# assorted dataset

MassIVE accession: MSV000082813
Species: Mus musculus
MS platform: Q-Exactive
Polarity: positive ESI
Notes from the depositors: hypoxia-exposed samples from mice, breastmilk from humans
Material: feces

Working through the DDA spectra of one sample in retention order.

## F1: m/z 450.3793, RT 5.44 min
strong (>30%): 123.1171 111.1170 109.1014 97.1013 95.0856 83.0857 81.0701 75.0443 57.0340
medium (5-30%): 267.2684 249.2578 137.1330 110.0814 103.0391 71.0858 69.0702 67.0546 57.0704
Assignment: Ion C24H52NO6+, likely [M+NH4]+ of C24H48O6; structure open. Likely class: Fatty Acyls.
Assigned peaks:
- 57.0340 = C3H5O+
- 57.0704 = C4H9+
- 67.0546 = C5H7+
- 69.0702 = C5H9+
- 71.0858 = C5H11+
- 75.0443 = C3H7O2+
- 81.0701 = C6H9+
- 83.0857 = C6H11+
- 95.0856 = C7H11+
- 97.1013 = C7H13+
- 103.0391 = C4H7O3+
- 109.1014 = C8H13+
- 111.1170 = C8H15+
- 123.1171 = C9H15+
- 137.1330 = C10H17+

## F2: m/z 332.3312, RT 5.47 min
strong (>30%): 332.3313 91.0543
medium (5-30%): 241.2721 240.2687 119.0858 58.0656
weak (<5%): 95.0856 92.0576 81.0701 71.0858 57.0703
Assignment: [M]+ of C23H42N: Benzyl-dimethyl-tetradecylammonium, CCCCCCCCCCCCCC[N+](C)(C)Cc1ccccc1, or an isomer much like it. Likely class: Benzene and substituted derivatives.
Ranked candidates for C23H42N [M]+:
- 0.94 Benzyl-dimethyl-tetradecylammonium, CCCCCCCCCCCCCC[N+](C)(C)Cc1ccccc1
- 0.06 not listed
Assigned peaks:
- 57.0703 = C4H9+
- 58.0656 = C3H8N+
- 81.0701 = C6H9+
- 91.0543 = C7H7+
- 95.0856 = C7H11+
- 119.0858 = C9H11+
- 240.2687 = C16H34N+ (loss of C7H8)
- 332.3313 = C23H42N+ (precursor)

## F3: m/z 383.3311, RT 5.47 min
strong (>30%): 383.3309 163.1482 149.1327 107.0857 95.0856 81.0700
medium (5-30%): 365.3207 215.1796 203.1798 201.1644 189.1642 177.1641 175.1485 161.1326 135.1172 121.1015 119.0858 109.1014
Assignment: The ion is C27H43O+.
Assigned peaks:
- 81.0700 = C6H9+
- 95.0856 = C7H11+
- 107.0857 = C8H11+
- 109.1014 = C8H13+
- 119.0858 = C9H11+
- 135.1172 = C10H15+
- 149.1327 = C11H17+
- 161.1326 = C12H17+
- 163.1482 = C12H19+
- 175.1485 = C13H19+
- 177.1641 = C13H21+
- 189.1642 = C14H21+ (loss of C13H22O)
- 201.1644 = C15H21+ (loss of C12H22O)
- 203.1798 = C15H23+ (loss of C12H20O)
- 215.1796 = C16H23+ (loss of C11H20O)
- 365.3207 = C27H41+ (loss of H2O)
- 383.3309 = C27H43O+ (precursor)
